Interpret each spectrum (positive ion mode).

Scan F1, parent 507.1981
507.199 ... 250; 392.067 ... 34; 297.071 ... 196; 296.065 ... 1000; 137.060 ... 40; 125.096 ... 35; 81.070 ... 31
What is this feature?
Unassigned. tR 5.0 min.

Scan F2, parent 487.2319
487.232 ... 1000 C27H35O8+ (precursor); 469.220 ... 350 C27H33O7+ (H2O lost); 438.198 ... 133; 437.195 ... 854 C26H29O6+ (CH6O2 lost); 365.211 ... 359 C24H29O3+; 277.106 ... 177 C15H17O5+; 275.090 ... 163 C15H15O5+; 259.096 ... 215 C15H15O4+;
231.101 ... 130 C14H15O3+; 219.101 ... 433 C13H15O3+; 203.106 ... 176 C13H15O2+; 174.067 ... 354 C11H10O2+•; 161.096 ... 367 C11H13O+; 145.065 ... 141 C10H9O+; 133.101 ... 303 C10H13+; 119.085 ... 178 C9H11+;
105.070 ... 144 C8H9+; 97.065 ... 169 C6H9O+
What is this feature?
Composition C27H35O8+; not identified further. Estimated probability 0.93. tR 4.8 min.

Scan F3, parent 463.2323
445.294 ... 617; 427.285 ... 226; 427.214 ... 168; 409.275 ... 154; 409.203 ... 190; 387.252 ... 126; 303.195 ... 418 C19H27O3+; 285.185 ... 332 C19H25O2+;
267.174 ... 153 C19H23O+; 199.148 ... 1000 C15H19+; 173.080 ... 183 C8H13O4+; 157.101 ... 124 C12H13+; 137.060 ... 461 C8H9O2+; 129.070 ... 342 C10H9+; 113.060 ... 251 C6H9O2+; 109.065 ... 242 C7H9O+;
85.065 ... 286 C5H9O+; 81.070 ... 158 C6H9+
Best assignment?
Composition C25H35O8+; not identified further. Estimated probability 0.98. tR 4.9 min.

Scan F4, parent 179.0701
179.070 ... 894 C10H11O3+ (precursor); 162.063 ... 65; 161.060 ... 1000 C10H9O2+ (H2O lost); 151.075 ... 90 C9H11O2+ (CO lost); 133.065 ... 294 C9H9O+ (CH2O2 lost); 120.044 ... 43; 119.049 ... 61; 107.085 ... 31;
107.049 ... 40 C7H7O+ (C3H4O2 lost); 105.070 ... 69 C8H9+ (C2H2O3 lost); 79.054 ... 36
Annotation?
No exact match. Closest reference: 5-Methylmellein, Cc1ccc(O)c2c1CC(C)OC2=O ([M+H]+ 193.0859), shifted by -14.0157 (-CH2). (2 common, 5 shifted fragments) So [M+H]+ of C10H10O3. Suggests one CH2 fewer (demethylated form or lower homolog). Treat the relationship as a lead only. tR 4.8 min.

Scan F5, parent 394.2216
394.217 ... 97; 360.188 ... 146; 359.185 ... 1000 C21H27O5+ (H2O + NH3 lost); 349.059 ... 142; 341.174 ... 110 C21H25O4+ (2 H2O + NH3 lost); 323.163 ... 101 C21H23O3+ (H9NO3 lost); 313.179 ... 57 C20H25O3+ (CH7NO3 lost); 295.168 ... 125 C20H23O2+ (CH9NO4 lost);
290.081 ... 69; 281.153 ... 91 C19H21O2+; 280.145 ... 57; 277.158 ... 159 C20H21O+; 267.174 ... 79 C19H23O+; 262.135 ... 71; 253.158 ... 112 C18H21O+; 235.148 ... 70 C18H19+;
207.101 ... 154 C12H15O3+; 189.091 ... 66 C12H13O2+
Best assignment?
Likely formula C21H28O6 ([M+NH4]+, ion C21H32NO6+). Estimated probability 0.98. tR 4.9 min.

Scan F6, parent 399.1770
399.177 ... 1000 C21H28NaO6+ (precursor); 382.170 ... 35; 381.167 ... 255 C21H26NaO5+ (H2O lost); 335.161 ... 25 C20H24NaO3+ (CH2O2 + H2O lost); 245.151 ... 16 C14H22NaO2+; 229.195 ... 33 C17H25+; 201.164 ... 39 C15H21+; 188.055 ... 53;
173.132 ... 27 C13H17+; 170.047 ... 26; 159.119 ... 19; 152.036 ... 25; 145.103 ... 18; 107.088 ... 17; 102.057 ... 19; 95.088 ... 16;
84.046 ... 16; 81.072 ... 17
Identity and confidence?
Likely formula C21H28O6 ([M+Na]+, ion C21H28NaO6+). This ion alone may not settle the call. Estimated probability 0.92. tR 4.9 min.

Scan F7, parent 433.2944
433.300 ... 154; 392.071 ... 162; 391.219 ... 157; 391.071 ... 240; 378.050 ... 177; 347.080 ... 116; 335.008 ... 217; 306.214 ... 112;
305.211 ... 882 C19H29O3+; 288.204 ... 117; 287.200 ... 1000 C19H27O2+; 269.190 ... 204 C19H25O+; 251.179 ... 139; 173.132 ... 193 C13H17+; 147.117 ... 167 C11H15+; 145.101 ... 163 C11H13+;
121.101 ... 119 C9H13+; 99.044 ... 279 C5H7O2+
Best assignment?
Composition C26H41O5+; not identified further. Estimated probability 0.99. tR 4.8 min.

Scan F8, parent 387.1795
387.179 ... 1000 C22H27O6+ (precursor); 343.190 ... 24 C21H27O4+ (CO2 lost); 343.153 ... 36 C20H23O5+ (C2H4O lost); 316.198 ... 28; 315.195 ... 207 C20H27O3+ (C2O3 lost); 299.164 ... 107 C19H23O3+ (C3H4O3 lost); 277.106 ... 35 C15H17O5+; 271.169 ... 46 C18H23O2+;
259.096 ... 59 C15H15O4+; 215.070 ... 35 C13H11O3+; 201.091 ... 23 C13H13O2+; 187.075 ... 42 C12H11O2+; 174.067 ... 142 C11H10O2+•; 173.060 ... 49 C11H9O2+; 159.080 ... 22 C11H11O+; 145.065 ... 25 C10H9O+;
111.080 ... 148 C7H11O+; 55.018 ... 54 C3H3O+
What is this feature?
Composition C22H27O6+; not identified further. Estimated probability 1.00. tR 4.9 min.

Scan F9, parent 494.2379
459.201 ... 428 C25H31O8+ (H2O + NH3 lost); 441.190 ... 986 C25H29O7+ (2 H2O + NH3 lost); 423.180 ... 703 C25H27O6+ (H9NO3 lost); 413.195 ... 611 C24H29O6+ (CH7NO3 lost); 405.167 ... 262; 395.185 ... 384 C24H27O5+ (CH9NO4 lost); 380.251 ... 346; 377.175 ... 420 C24H25O4+;
349.179 ... 400 C23H25O3+; 241.122 ... 452 C16H17O2+; 213.127 ... 449 C15H17O+; 208.097 ... 307 C11H14NO3+; 195.117 ... 308 C15H15+; 157.065 ... 481 C11H9O+; 137.060 ... 1000 C8H9O2+; 129.070 ... 447 C10H9+;
109.065 ... 540 C7H9O+; 81.070 ... 342 C6H9+
Identity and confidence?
Composition C25H36NO9+; not identified further. Estimated probability 0.93. tR 4.9 min.

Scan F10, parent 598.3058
401.216 ... 184 C20H33O8+; 383.206 ... 178; 285.133 ... 78 C14H21O6+; 261.133 ... 102 C12H21O6+; 243.122 ... 760 C12H19O5+; 207.099 ... 109; 177.088 ... 144; 159.101 ... 97 C8H15O3+;
145.049 ... 86 C6H9O4+; 141.091 ... 780 C8H13O2+; 127.039 ... 341 C6H7O3+; 109.028 ... 124 C6H5O2+; 99.080 ... 1000 C6H11O+; 99.044 ... 80 C5H7O2+; 97.028 ... 95 C5H5O2+; 81.033 ... 174 C5H5O+;
71.086 ... 401 C5H11+; 69.034 ... 98 C4H5O+
Annotation?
Likely formula C26H44O14 ([M+NH4]+, ion C26H48NO14+). Estimated probability 0.94. tR 4.8 min.

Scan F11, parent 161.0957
161.096 ... 1000 C11H13O+ (precursor); 146.072 ... 51 C10H10O+•; 143.085 ... 35 C11H11+ (H2O lost); 138.034 ... 35; 133.101 ... 194 C10H13+ (CO lost); 133.065 ... 179 C9H9O+ (C2H4 lost); 131.085 ... 18 C10H11+ (CH2O lost); 121.065 ... 18 C8H9O+ (C3H4 lost);
119.085 ... 70 C9H11+ (C2H2O lost); 119.049 ... 66 C8H7O+ (C3H6 lost); 117.070 ... 27 C9H9+ (C2H4O lost); 115.054 ... 18 C9H7+ (C2H6O lost); 107.049 ... 46 C7H7O+ (C4H6 lost); 105.070 ... 239 C8H9+ (C3H4O lost); 93.070 ... 23 C7H9+ (C4H4O lost); 91.054 ... 162 C7H7+ (C4H6O lost);
81.070 ... 26 C6H9+ (C5H4O lost); 55.018 ... 21 C3H3O+
What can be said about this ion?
Composition C11H13O+; not identified further. Estimated probability 1.00. tR 4.9 min.

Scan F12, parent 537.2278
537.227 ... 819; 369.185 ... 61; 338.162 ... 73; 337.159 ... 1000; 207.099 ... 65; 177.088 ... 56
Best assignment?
Not annotated. tR 4.9 min.

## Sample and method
Organism or sample type: Alternaria
Mass spectrometer: Q Exactive
Method: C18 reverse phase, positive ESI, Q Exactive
Time: 3 weeks
Extract: ethyl acetate
Material: fungal culture extract
Dataset: Chemical and Genetic Fungal Diversity
